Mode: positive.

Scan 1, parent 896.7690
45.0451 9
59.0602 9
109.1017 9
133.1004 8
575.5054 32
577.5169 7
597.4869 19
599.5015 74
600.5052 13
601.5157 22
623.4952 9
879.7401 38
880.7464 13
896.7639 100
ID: Composition C57H102NO6+; not identified further. Likely class: Glycerolipids. Observed at 0.9 min.
Peak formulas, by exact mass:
- 109.1017 C8H13+
- 133.1004 C10H13+
- 577.5169 C37H69O4+
- 597.4869 C39H65O4+
- 599.5015 C39H67O4+
- 601.5157 C39H69O4+
- 879.7401 C57H99O6+ (loss of NH3)
- 896.7639 precursor

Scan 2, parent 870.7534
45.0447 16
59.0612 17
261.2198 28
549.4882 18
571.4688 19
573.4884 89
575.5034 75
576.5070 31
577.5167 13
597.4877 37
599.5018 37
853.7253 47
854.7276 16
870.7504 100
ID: Level 3: TG 52:5 | C55H96O6 | [M+NH4]+. Observed at 0.9 min.
Peak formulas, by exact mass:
- 261.2198 C18H29O+
- 549.4882 C35H65O4+
- 571.4688 C37H63O4+
- 573.4884 C37H65O4+
- 575.5034 C37H67O4+
- 577.5167 C37H69O4+
- 597.4877 C39H65O4+
- 599.5018 C39H67O4+
- 853.7253 C55H97O6+ (loss of NH3)
- 870.7504 precursor

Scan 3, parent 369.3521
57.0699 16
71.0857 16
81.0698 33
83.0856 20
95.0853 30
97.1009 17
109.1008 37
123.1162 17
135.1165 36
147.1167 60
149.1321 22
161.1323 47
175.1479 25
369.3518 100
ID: Composition C27H45+; not identified further. Likely class: Steroids and steroid derivatives. Observed at 0.9 min.
Peak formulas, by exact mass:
- 57.0699 C4H9+
- 71.0857 C5H11+
- 81.0698 C6H9+
- 83.0856 C6H11+
- 95.0853 C7H11+
- 97.1009 C7H13+
- 109.1008 C8H13+
- 123.1162 C9H15+
- 135.1165 C10H15+
- 147.1167 C11H15+
- 149.1321 C11H17+
- 161.1323 C12H17+
- 175.1479 C13H19+
- 369.3518 precursor

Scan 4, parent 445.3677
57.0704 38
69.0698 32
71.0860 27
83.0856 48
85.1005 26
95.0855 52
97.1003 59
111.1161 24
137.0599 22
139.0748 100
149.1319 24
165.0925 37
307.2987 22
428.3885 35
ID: Composition C29H49O3+; not identified further. Observed at 0.9 min.
Peak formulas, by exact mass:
- 57.0704 C4H9+
- 69.0698 C5H9+
- 71.0860 C5H11+
- 83.0856 C6H11+
- 85.1005 C6H13+
- 95.0855 C7H11+
- 97.1003 C7H13+
- 111.1161 C8H15+
- 137.0599 C8H9O2+
- 139.0748 C8H11O2+
- 149.1319 C11H17+
- 307.2987 C21H39O+

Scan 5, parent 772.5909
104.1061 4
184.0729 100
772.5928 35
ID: Likely formula C43H82NO8P ([M+H]+, ion C43H83NO8P+). Likely class: Glycerophospholipids. Observed at 1.1 min.
Peak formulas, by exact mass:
- 104.1061 C5H14NO+
- 184.0729 C5H15NO4P+
- 772.5928 precursor

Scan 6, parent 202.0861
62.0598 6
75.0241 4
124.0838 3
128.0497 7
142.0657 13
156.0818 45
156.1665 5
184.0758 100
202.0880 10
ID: Formula only (level 4): C12H11NO2, [M+H]+. Observed at 1.3 min.
Peak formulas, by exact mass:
- 128.0497 C9H6N+ (loss of C3H6O2)
- 142.0657 C10H8N+ (loss of C2H4O2)
- 156.0818 C11H10N+ (loss of CH2O2)
- 184.0758 C12H10NO+ (loss of H2O)
- 202.0880 precursor

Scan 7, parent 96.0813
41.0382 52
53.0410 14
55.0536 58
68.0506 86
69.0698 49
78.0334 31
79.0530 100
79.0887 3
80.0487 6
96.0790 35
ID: Composition C6H10N+; not identified further. Likely class: Organonitrogen compounds. Observed at 1.4 min.
Peak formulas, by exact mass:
- 41.0382 C3H5+ (loss of C3H5N)
- 55.0536 C4H7+ (loss of C2H3N)
- 69.0698 C5H9+ (loss of HCN)
- 79.0530 C6H7+ (loss of NH3)
- 80.0487 C5H6N+ (loss of CH4)

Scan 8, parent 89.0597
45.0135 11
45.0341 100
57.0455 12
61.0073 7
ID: Composition C4H9O2+; not identified further. Observed at 1.6 min.
Peak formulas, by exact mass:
- 45.0341 C2H5O+ (loss of C2H4O)

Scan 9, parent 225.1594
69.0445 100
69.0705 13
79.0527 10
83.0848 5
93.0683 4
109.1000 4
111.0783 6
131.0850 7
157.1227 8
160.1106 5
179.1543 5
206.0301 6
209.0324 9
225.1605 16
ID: Likely formula C12H20N2O2 ([M+H]+, ion C12H21N2O2+). Observed at 1.6 min.
Peak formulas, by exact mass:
- 69.0445 C3H5N2+
- 69.0705 C5H9+
- 83.0848 C6H11+
- 109.1000 C8H13+
- 131.0850 C10H11+ (loss of C2H10N2O2)
- 157.1227 C9H17O2+ (loss of C3H4N2)
- 179.1543 C11H19N2+ (loss of CH2O2)
- 225.1605 precursor
Ranked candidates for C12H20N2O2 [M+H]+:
- 9-imidazol-1-ylnonanoic acid, O=C(O)CCCCCCCCn1ccnc1 (in silico) (0.10)
- 2-imidazol-1-ylnonanoic acid, CCCCCCCC(C(=O)O)n1ccnc1 (0.03)
- not listed (0.87)

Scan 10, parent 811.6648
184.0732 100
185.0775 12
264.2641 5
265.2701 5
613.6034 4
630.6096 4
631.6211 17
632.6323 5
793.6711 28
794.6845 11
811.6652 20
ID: Lipid: SM 42:3;O2 (C47H91N2O6P, [M+H]+). Observed at 1.7 min.
Peak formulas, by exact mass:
- 184.0732 C5H15NO4P+
- 632.6323 C42H82NO2+
- 811.6652 precursor

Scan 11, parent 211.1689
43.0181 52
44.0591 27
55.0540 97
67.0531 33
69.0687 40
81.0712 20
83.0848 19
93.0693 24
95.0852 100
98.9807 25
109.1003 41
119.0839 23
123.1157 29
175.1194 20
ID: Likely formula C13H22O2 ([M+H]+, ion C13H23O2+). Observed at 1.8 min.
Peak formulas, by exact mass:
- 43.0181 C2H3O+
- 55.0540 C4H7+
- 67.0531 C5H7+
- 69.0687 C5H9+
- 83.0848 C6H11+
- 93.0693 C7H9+
- 95.0852 C7H11+
- 109.1003 C8H13+
- 123.1157 C9H15+ (loss of C4H8O2)

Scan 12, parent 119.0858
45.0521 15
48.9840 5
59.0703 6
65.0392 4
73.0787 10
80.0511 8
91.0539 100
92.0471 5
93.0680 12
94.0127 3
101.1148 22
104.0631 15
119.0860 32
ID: Composition C9H11+; not identified further. Observed at 1.9 min.
Peak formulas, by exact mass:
- 65.0392 C5H5+ (loss of C4H6)
- 91.0539 C7H7+ (loss of C2H4)
- 104.0631 C8H8+•
- 119.0860 precursor

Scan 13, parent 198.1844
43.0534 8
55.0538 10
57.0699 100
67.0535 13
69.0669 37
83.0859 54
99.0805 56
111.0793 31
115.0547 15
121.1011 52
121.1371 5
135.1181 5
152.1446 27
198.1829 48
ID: Composition C12H24NO+; not identified further. Observed at 1.9 min.
Peak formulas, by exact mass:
- 43.0534 C3H7+
- 55.0538 C4H7+
- 57.0699 C4H9+
- 67.0535 C5H7+
- 83.0859 C6H11+
- 99.0805 C6H11O+ (loss of C6H13N)
- 111.0793 C7H11O+ (loss of C5H13N)
- 121.1011 C9H13+ (loss of C3H11NO)
- 198.1829 precursor

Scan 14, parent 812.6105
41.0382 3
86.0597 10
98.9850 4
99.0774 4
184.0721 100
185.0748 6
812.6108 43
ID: Likely formula C46H86NO8P ([M+H]+, ion C46H87NO8P+). Likely class: Glycerophospholipids. Observed at 2.1 min.
Peak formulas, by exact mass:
- 86.0597 C4H8NO+
- 98.9850 H4O4P+
- 184.0721 C5H15NO4P+
- 812.6108 precursor

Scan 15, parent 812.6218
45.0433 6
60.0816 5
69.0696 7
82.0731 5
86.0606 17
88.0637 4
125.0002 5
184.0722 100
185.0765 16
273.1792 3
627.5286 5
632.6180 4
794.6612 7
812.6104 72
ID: Likely formula C46H86NO8P ([M+H]+, ion C46H87NO8P+). Likely class: Glycerophospholipids. Observed at 2.1 min.
Peak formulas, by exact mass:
- 60.0816 C3H10N+
- 69.0696 C5H9+
- 86.0606 C4H8NO+
- 125.0002 C2H6O4P+
- 184.0722 C5H15NO4P+
- 812.6104 precursor

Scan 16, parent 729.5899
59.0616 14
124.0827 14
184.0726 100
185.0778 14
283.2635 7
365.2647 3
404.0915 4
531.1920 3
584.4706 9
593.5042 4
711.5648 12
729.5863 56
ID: SM 36:2;O2, C41H81N2O6P, [M+H]+; sphingomyelin by its class-specific fragments. Observed at 2.2 min.
Peak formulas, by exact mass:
- 184.0726 C5H15NO4P+
- 283.2635 C18H35O2+
- 729.5863 precursor

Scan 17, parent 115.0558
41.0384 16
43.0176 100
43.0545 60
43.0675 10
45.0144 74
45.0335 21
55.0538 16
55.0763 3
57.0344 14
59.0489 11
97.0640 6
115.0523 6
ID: The ion is best explained as C6H8FO+. Observed at 2.6 min.
Peak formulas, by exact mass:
- 41.0384 C3H5+ (loss of C3H3FO)
- 43.0176 C2H3O+ (loss of C4H5F)
- 43.0545 C3H7+ (loss of C3HFO)
- 45.0144 C2H2F+ (loss of C4H6O)
- 45.0335 C2H5O+ (loss of C4H3F)
- 55.0538 C4H7+ (loss of C2HFO)
- 57.0344 C3H5O+ (loss of C3H3F)
- 59.0489 C3H7O+ (loss of C3HF)

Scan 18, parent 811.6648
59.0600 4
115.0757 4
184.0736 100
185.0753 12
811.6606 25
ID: [M+H]+ of SM 42:3;O2, C47H91N2O6P (rule-based lipid annotation). Sum composition; the individual chains are not resolved. Observed at 2.6 min.
Peak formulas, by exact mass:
- 59.0600 C2H7N2+
- 184.0736 C5H15NO4P+
- 811.6606 precursor

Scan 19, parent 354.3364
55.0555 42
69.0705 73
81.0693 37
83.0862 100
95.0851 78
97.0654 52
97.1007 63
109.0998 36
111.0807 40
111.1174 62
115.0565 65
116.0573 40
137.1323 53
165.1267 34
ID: Tentative composition C22H44NO2+. Observed at 2.6 min.
Peak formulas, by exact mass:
- 69.0705 C5H9+
- 81.0693 C6H9+
- 83.0862 C6H11+
- 95.0851 C7H11+
- 97.0654 C6H9O+
- 97.1007 C7H13+
- 111.0807 C7H11O+
- 111.1174 C8H15+
- 137.1323 C10H17+
- 165.1267 C11H17O+

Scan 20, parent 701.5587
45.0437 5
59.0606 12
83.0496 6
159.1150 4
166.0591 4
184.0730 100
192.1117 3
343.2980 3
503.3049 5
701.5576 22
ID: Lipid: SM 34:2;O2 (C39H77N2O6P, [M+H]+). Observed at 2.6 min.
Peak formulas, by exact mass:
- 59.0606 C2H7N2+
- 83.0496 C5H7O+
- 184.0730 C5H15NO4P+
- 701.5576 precursor

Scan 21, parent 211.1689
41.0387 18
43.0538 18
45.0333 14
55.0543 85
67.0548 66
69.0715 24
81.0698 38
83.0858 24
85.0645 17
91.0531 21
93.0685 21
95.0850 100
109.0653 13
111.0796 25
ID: Composition C13H23O2+; not identified further. Observed at 2.8 min.
Peak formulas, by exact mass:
- 41.0387 C3H5+
- 43.0538 C3H7+
- 45.0333 C2H5O+
- 55.0543 C4H7+
- 67.0548 C5H7+
- 81.0698 C6H9+
- 83.0858 C6H11+
- 85.0645 C5H9O+
- 91.0531 C7H7+
- 93.0685 C7H9+
- 95.0850 C7H11+
- 109.0653 C7H9O+
- 111.0796 C7H11O+

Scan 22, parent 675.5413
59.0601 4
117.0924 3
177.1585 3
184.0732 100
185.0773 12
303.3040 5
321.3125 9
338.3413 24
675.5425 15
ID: sphingomyelin; SM 32:1;O2; C37H75N2O6P; [M+H]+. Observed at 2.8 min.
Peak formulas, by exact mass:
- 59.0601 C2H7N2+
- 184.0732 C5H15NO4P+
- 303.3040 C22H39+
- 321.3125 C22H41O+
- 338.3413 C22H44NO+
- 675.5425 precursor

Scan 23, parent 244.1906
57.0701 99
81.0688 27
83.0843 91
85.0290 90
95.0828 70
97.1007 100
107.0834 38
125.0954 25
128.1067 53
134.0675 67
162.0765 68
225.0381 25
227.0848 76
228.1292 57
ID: Composition C13H26NO3+; not identified further. Observed at 2.9 min.
Peak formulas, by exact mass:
- 57.0701 C4H9+
- 81.0688 C6H9+
- 83.0843 C6H11+
- 85.0290 C4H5O2+
- 97.1007 C7H13+
- 125.0954 C8H13O+
- 128.1067 C7H14NO+

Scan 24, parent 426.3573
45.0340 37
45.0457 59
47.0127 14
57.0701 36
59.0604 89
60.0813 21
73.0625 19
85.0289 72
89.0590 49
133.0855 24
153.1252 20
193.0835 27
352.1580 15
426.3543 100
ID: Level 3: CAR 18:1 | C25H47NO4 | [M+H]+. The chain is known only by its carbons and double bonds. Observed at 3.2 min.
Peak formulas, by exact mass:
- 45.0340 C2H5O+
- 47.0127 CH3O2+
- 57.0701 C4H9+
- 60.0813 C3H10N+
- 85.0289 C4H5O2+
- 426.3543 precursor

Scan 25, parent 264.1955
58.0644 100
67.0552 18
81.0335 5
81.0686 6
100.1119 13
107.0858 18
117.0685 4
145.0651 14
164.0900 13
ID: Likely formula C16H25NO2 ([M+H]+, ion C16H26NO2+). Likely class: Phenol ethers. Observed at 3.2 min.
Peak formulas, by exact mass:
- 58.0644 C3H8N+
- 67.0552 C5H7+
- 81.0335 C5H5O+
- 81.0686 C6H9+
- 100.1119 C6H14N+
- 107.0858 C8H11+
- 145.0651 C10H9O+
Ranked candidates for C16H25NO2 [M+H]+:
- Tramadol, COc1cccc(C2(O)CCCCC2CN(C)C)c1 (0.30)
- not listed (0.70)

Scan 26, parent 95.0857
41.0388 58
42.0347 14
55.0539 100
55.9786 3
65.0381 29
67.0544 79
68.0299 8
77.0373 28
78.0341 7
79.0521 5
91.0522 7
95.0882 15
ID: Composition C7H11+; not identified further. Observed at 3.2 min.
Peak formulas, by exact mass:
- 41.0388 C3H5+ (loss of C4H6)
- 55.0539 C4H7+ (loss of C3H4)
- 65.0381 C5H5+ (loss of C2H6)
- 67.0544 C5H7+ (loss of C2H4)

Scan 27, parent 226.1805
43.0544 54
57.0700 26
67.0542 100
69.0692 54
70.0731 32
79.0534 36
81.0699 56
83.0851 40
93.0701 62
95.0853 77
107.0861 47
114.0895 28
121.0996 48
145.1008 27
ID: Composition C13H24NO2+; not identified further. Observed at 3.3 min.
Peak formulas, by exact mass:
- 43.0544 C3H7+
- 57.0700 C4H9+
- 67.0542 C5H7+
- 69.0692 C5H9+
- 79.0534 C6H7+
- 81.0699 C6H9+
- 83.0851 C6H11+
- 93.0701 C7H9+
- 95.0853 C7H11+
- 107.0861 C8H11+
- 145.1008 C11H13+ (loss of C2H11NO2)

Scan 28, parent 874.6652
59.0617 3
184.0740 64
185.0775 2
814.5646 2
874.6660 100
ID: Level 3: PC O-44:7 | C52H92NO7P | [M+H]+. Observed at 3.3 min.
Peak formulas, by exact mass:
- 184.0740 C5H15NO4P+
- 874.6660 precursor

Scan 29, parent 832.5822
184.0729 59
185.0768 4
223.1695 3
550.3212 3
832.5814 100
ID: Level 3: PC 40:7 | C48H82NO8P | [M+H]+. Observed at 3.4 min.
Peak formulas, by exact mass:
- 184.0729 C5H15NO4P+
- 223.1695 C14H23O2+
- 832.5814 precursor

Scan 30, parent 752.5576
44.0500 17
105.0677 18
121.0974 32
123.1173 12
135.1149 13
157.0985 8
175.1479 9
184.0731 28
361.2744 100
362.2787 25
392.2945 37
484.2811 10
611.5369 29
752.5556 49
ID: Composition C43H79NO7P+; not identified further. Likely class: Glycerophospholipids. Observed at 3.6 min.
Peak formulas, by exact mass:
- 44.0500 C2H6N+
- 123.1173 C9H15+
- 175.1479 C13H19+
- 184.0731 C5H15NO4P+
- 361.2744 C23H37O3+
- 484.2811 C25H43NO6P+
- 611.5369 C41H71O3+
- 752.5556 precursor

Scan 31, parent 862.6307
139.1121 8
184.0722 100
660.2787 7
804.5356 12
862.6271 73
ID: [M+H]+ of PC 42:6, C50H88NO8P (rule-based lipid annotation). Observed at 3.6 min.
Peak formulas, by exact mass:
- 139.1121 C9H15O+
- 184.0722 C5H15NO4P+
- 862.6271 precursor

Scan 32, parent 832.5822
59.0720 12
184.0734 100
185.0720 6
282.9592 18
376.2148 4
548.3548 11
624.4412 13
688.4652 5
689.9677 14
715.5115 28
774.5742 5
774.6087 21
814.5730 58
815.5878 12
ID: [M+H]+ of PC 40:7, C48H82NO8P (rule-based lipid annotation). Observed at 4.0 min.
Peak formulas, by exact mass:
- 184.0734 C5H15NO4P+
- 624.4412 C35H63NO6P+
- 688.4652 C40H67NO6P+
- 774.5742 C46H81NO6P+ (loss of C2H2O2)
- 814.5730 C48H81NO7P+ (loss of H2O)

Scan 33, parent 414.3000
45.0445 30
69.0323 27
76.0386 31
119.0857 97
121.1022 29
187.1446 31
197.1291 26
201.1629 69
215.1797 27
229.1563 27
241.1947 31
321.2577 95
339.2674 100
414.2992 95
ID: [M+H-2H2O]+ of C26H43NO5: Glycoursodeoxycholic acid, CC(CCC(=O)NCC(=O)O)C1CCC2C3C(O)CC4CC(O)CCC4(C)C3CCC12C, or an isomer much like it. Likely class: Steroids and steroid derivatives. Observed at 4.2 min.
Peak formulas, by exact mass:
- 69.0323 C4H5O+
- 76.0386 C2H6NO2+
- 119.0857 C9H11+
- 121.1022 C9H13+
- 201.1629 C15H21+
- 215.1797 C16H23+
- 241.1947 C18H25+
- 321.2577 C24H33+ (loss of C2H7NO3)
- 339.2674 C24H35O+ (loss of C2H5NO2)
- 414.2992 precursor
Ranked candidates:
- Glycoursodeoxycholic acid, CC(CCC(=O)NCC(=O)O)C1CCC2C3C(O)CC4CC(O)CCC4(C)C3CCC12C as [M+H-2H2O]+ (0.44)
- CC(CCC(=O)NCC(=O)O)C1CCC2C3CC=C4CC(O)CCC4(C)C3CCC12C as [M+H-H2O]+ (0.16)
- Glycohyodeoxycholic acid, CC(CCC(=O)NCC(=O)O)C1CCC2C3CC(O)C4CC(O)CCC4(C)C3CCC12C as [M+H-2H2O]+ (0.07)
- glycodeoxycholic acid, CC(CCC(=O)NCC(=O)O)C1CCC2C3CCC4CC(O)CCC4(C)C3CC(O)C12C as [M+H-2H2O]+ (0.06)
- not listed (0.27)

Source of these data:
Species: Homo sapiens
Mass spectrometer: 6545 Q-TOF LC/MS
Sample: dose: 2 uL injection
Dataset: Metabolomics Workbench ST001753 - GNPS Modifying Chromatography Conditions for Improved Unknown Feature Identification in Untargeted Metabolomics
Keywords: GNPS
MassIVE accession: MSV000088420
